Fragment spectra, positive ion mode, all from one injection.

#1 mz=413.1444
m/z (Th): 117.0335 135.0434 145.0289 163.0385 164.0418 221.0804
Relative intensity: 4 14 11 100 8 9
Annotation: Likely formula C19H24O10 ([M+H]+, ion C19H25O10+). (p = 0.90). It comes off at 3.2 min.
Peak formulas, by exact mass: 135.0434: C8H7O2+; 145.0289: C9H5O2+; 163.0385: C9H7O3+; 221.0804: C12H13O4+ loss of C7H12O6

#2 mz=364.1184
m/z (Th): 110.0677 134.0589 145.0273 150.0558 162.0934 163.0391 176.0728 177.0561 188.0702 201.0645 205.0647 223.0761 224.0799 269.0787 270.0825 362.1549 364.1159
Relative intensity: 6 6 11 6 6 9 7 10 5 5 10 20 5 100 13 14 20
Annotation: No annotation. It comes off at 3.3 min.

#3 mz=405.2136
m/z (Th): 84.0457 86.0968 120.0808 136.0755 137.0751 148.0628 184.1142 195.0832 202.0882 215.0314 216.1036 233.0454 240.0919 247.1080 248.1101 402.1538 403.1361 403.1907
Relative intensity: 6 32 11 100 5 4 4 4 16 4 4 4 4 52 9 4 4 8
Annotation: Likely formula C20H28N4O5 ([M+H]+, ion C20H29N4O5+). (p = 0.95). It comes off at 3.4 min.
Peak formulas, by exact mass: 86.0968: C5H12N+; 120.0808: C8H10N+; 136.0755: C8H10NO+; 247.1080: C13H15N2O3+ loss of C7H14N2O2

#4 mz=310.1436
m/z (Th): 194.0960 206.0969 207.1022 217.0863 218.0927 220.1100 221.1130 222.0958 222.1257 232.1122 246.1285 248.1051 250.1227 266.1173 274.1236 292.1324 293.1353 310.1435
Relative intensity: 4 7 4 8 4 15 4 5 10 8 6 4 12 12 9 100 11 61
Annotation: Best formula C19H19NO3 as [M+H]+; not identified further. It comes off at 3.6 min.
Peak formulas, by exact mass: 194.0960: C14H12N+ loss of C5H8O3; 206.0969: C15H12N+ loss of C4H8O3; 217.0863: C13H13O3+ loss of C6H7N; 220.1100: C13H16O3+•; 232.1122: C17H14N+ loss of C2H6O3; 248.1051: C17H14NO+ loss of C2H6O2; 250.1227: C17H16NO+ loss of C2H4O2; 266.1173: C17H16NO2+ loss of C2H4O; 292.1324: C19H18NO2+ loss of H2O; 310.1435: C19H20NO3+ precursor

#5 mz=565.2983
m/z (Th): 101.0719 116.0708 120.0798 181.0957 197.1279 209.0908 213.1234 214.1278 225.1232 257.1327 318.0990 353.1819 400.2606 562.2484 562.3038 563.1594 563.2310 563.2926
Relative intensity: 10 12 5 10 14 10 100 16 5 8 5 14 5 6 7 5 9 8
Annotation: Likely formula C26H40N6O8 ([M+H]+, ion C26H41N6O8+). Class: Polypeptides. (p = 0.93). It comes off at 3.6 min.
Ranked candidates for C26H40N6O8 [M+H]+: CCC(C)C(NC(=O)C1CCC(=O)N1)C(=O)NC(CCC(N)=O)C(=O)N1CCCC1C(=O)N1CCCC1C(=O)O (in silico) (6%); CC(C)CC(NC(=O)C1CCC(=O)N1)C(=O)NC(CCC(N)=O)C(=O)N1CCCC1C(=O)N1CCCC1C(=O)O (in silico) (4%); none of these (90%)
Peak formulas, by exact mass: 116.0708: C5H10NO2+; 120.0798: C8H10N+; 197.1279: C10H17N2O2+; 209.0908: C10H13N2O3+; 213.1234: C10H17N2O3+; 225.1232: C11H17N2O3+; 353.1819: C16H25N4O5+

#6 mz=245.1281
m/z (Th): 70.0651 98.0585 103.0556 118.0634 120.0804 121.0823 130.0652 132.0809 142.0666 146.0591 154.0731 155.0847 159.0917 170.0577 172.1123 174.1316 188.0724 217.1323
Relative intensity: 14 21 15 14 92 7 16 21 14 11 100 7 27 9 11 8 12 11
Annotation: Composition C14H17N2O2+; not identified further. (p = 1.00). It comes off at 3.7 min.
Peak formulas, by exact mass: 70.0651: C4H8N+ loss of C10H9NO2; 120.0804: C8H10N+ loss of C6H7NO2; 130.0652: C9H8N+ loss of C5H9NO2; 132.0809: C9H10N+ loss of C5H7NO2; 146.0591: C9H8NO+ loss of C5H9NO; 154.0731: C7H10N2O2+•; 155.0847: C12H11+ loss of C2H6N2O2; 159.0917: C10H11N2+ loss of C4H6O2; 172.1123: C12H14N+ loss of C2H3NO2; 217.1323: C13H17N2O+ loss of CO

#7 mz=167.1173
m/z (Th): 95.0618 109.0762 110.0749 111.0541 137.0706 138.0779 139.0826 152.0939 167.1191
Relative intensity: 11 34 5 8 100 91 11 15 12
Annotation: Likely formula C9H14N2O ([M+H]+, ion C9H15N2O+). Class: Diazines. (p = 1.00). It comes off at 3.7 min.
Ranked candidates for C9H14N2O [M+H]+: CCC(C)c1nccnc1OC (49%); none of these (51%)
Peak formulas, by exact mass: 109.0762: C6H9N2+ loss of C3H6O; 111.0541: C5H7N2O+ loss of C4H8; 137.0706: C7H9N2O+ loss of C2H6; 138.0779: C7H10N2O+•; 152.0939: C8H12N2O+•; 167.1191: C9H15N2O+ precursor

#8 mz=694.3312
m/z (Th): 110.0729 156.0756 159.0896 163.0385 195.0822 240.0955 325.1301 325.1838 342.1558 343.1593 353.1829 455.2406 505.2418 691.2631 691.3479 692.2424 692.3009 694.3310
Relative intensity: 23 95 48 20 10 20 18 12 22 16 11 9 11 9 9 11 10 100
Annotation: Likely formula C33H43N9O8 ([M+H]+, ion C33H44N9O8+). Class: Polypeptides. (p = 0.94). It comes off at 3.7 min.
Ranked candidates for C33H43N9O8 [M+H]+: CCC(C)C(NC(=O)C(CCC(N)=O)NC(=O)C1CCC(=O)N1)C(=O)NC(Cc1c[nH]c2ccccc12)C(=O)NC(Cc1cnc[nH]1)C(=O)O (in silico) (11%); CC(C)CC(NC(=O)C(CCC(N)=O)NC(=O)C1CCC(=O)N1)C(=O)NC(Cc1c[nH]c2ccccc12)C(=O)NC(Cc1cnc[nH]1)C(=O)O (in silico) (4%); none of these (85%)
Peak formulas, by exact mass: 156.0756: C6H10N3O2+; 163.0385: C9H7O3+; 343.1593: C14H23N4O6+; 694.3310: C33H44N9O8+ precursor

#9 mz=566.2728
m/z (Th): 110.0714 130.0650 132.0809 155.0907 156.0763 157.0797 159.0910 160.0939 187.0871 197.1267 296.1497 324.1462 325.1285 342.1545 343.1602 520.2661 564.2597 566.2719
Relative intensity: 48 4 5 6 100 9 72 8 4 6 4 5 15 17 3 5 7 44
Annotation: Likely formula C28H35N7O6 ([M+H]+, ion C28H36N7O6+). (p = 0.99). It comes off at 3.9 min.
Ranked candidates for C28H35N7O6 [M+H]+: CCC(C)C(NC(=O)C1CCC(=O)N1)C(=O)NC(Cc1c[nH]c2ccccc12)C(=O)NC(Cc1cnc[nH]1)C(=O)O (in silico) (16%); CC(C)CC(NC(=O)C1CCC(=O)N1)C(=O)NC(Cc1c[nH]c2ccccc12)C(=O)NC(Cc1cnc[nH]1)C(=O)O (in silico) (6%); none of these (78%)
Peak formulas, by exact mass: 110.0714: C5H8N3+; 132.0809: C9H10N+; 156.0763: C6H10N3O2+; 159.0910: C10H11N2+; 325.1285: C17H17N4O3+; 342.1545: C17H20N5O3+; 520.2661: C27H34N7O4+ loss of CH2O2; 566.2719: C28H36N7O6+ precursor

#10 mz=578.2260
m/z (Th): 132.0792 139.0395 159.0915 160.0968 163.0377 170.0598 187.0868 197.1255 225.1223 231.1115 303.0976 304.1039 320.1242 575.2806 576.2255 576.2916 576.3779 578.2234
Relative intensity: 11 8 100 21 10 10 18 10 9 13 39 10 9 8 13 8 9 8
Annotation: Likely formula C29H31N5O8 ([M+H]+, ion C29H32N5O8+). (p = 0.91). It comes off at 4.3 min.
Ranked candidates for C29H31N5O8 [M+H]+: O=C(O)CC(NC(=O)C(Cc1c[nH]c2ccccc12)NC(=O)C(Cc1ccccc1)NC(=O)C1CCC(=O)N1)C(=O)O (in silico) (12%); none of these (88%)
Peak formulas, by exact mass: 139.0395: C7H7O3+; 159.0915: C10H11N2+; 163.0377: C9H7O3+; 170.0598: C11H8NO+; 187.0868: C11H11N2O+; 225.1223: C11H17N2O3+; 231.1115: C13H15N2O2+; 303.0976: C15H15N2O5+; 320.1242: C15H18N3O5+; 578.2234: C29H32N5O8+ precursor

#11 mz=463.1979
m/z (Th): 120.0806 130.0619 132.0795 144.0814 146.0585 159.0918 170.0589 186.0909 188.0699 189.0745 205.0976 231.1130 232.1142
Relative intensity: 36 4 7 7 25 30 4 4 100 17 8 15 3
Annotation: Composition C25H27N4O5+; not identified further. (p = 0.96). It comes off at 4.5 min.
Peak formulas, by exact mass: 120.0806: C8H10N+; 132.0795: C9H10N+; 144.0814: C10H10N+; 146.0585: C7H6N4+•; 159.0918: C10H11N2+; 170.0589: C11H8NO+; 188.0699: C11H10NO2+; 205.0976: C11H13N2O2+; 231.1130: C13H15N2O2+

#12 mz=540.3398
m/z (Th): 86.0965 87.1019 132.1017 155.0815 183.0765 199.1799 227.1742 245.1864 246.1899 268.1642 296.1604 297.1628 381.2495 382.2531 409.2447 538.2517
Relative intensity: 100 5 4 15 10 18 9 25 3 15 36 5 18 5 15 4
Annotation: Likely formula C26H45N5O7 ([M+H]+, ion C26H46N5O7+). (p = 0.90). It comes off at 4.7 min.
Peak formulas, by exact mass: 86.0965: C5H12N+; 132.1017: C6H14NO2+; 155.0815: C7H11N2O2+; 183.0765: C8H11N2O3+; 199.1799: C11H23N2O+; 227.1742: C12H23N2O2+; 245.1864: C12H25N2O3+; 268.1642: C13H22N3O3+; 296.1604: C14H22N3O4+; 381.2495: C19H33N4O4+ loss of C7H13NO3; 409.2447: C20H33N4O5+ loss of C6H13NO2

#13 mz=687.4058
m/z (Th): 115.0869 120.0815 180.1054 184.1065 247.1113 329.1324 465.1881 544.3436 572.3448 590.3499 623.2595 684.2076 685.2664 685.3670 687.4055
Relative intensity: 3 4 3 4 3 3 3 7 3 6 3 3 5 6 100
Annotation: Likely formula C33H56N6O8 ([M+Na]+, ion C33H56N6NaO8+). Another ion of the same compound would help confirm this. (p = 0.90). It comes off at 4.9 min.
Peak formulas, by exact mass: 115.0869: C5H11N2O+; 120.0815: C8H10N+; 572.3448: C30H46N5O6+ loss of C3H10NNaO2; 590.3499: C28H49N5NaO7+ loss of C5H7NO; 687.4055: C33H56N6NaO8+ precursor

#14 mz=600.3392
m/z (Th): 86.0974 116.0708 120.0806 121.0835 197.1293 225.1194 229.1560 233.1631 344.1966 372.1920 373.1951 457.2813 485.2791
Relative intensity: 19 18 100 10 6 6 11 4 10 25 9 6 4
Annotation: Likely formula C31H45N5O7 ([M+H]+, ion C31H46N5O7+). Class: Polypeptides. (p = 0.99). It comes off at 4.9 min.
Ranked candidates for C31H45N5O7 [M+H]+: CCC(C)C(NC(=O)C(Cc1ccccc1)NC(=O)C(CC(C)C)NC(=O)C1CCC(=O)N1)C(=O)N1CCCC1C(=O)O (in silico) (9%); CCC(C)C(NC(=O)C1CCC(=O)N1)C(=O)NC(Cc1ccccc1)C(=O)NC(C(=O)N1CCCC1C(=O)O)C(C)CC (in silico) (7%); none of these (84%)
Peak formulas, by exact mass: 116.0708: C5H10NO2+; 120.0806: C8H10N+; 225.1194: C6H17N4O5+; 229.1560: C14H19N3+•; 344.1966: C19H26N3O3+; 372.1920: C20H26N3O4+

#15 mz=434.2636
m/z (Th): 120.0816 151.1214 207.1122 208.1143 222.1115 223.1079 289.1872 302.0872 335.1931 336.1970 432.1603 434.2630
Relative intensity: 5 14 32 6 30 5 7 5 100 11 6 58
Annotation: Likely formula C21H37N3O5 ([M+Na]+, ion C21H37N3NaO5+). (p = 0.98). It comes off at 5.1 min.
Peak formulas, by exact mass: 207.1122: C11H15N2O2+; 222.1115: C12H16NO3+; 289.1872: C15H26N2NaO2+ loss of C6H11NO3; 335.1931: C16H28N2NaO4+ loss of C5H9NO; 434.2630: C21H37N3NaO5+ precursor

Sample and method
Source given for the study: food metagenome
MS platform: maXis
Study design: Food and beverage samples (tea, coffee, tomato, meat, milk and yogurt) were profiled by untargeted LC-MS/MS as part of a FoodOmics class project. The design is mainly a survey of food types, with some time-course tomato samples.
Run details: extract: ethanol; method: C18 reversed-phase UHPLC, maXis Impact, positive mode; material: coffee
Title: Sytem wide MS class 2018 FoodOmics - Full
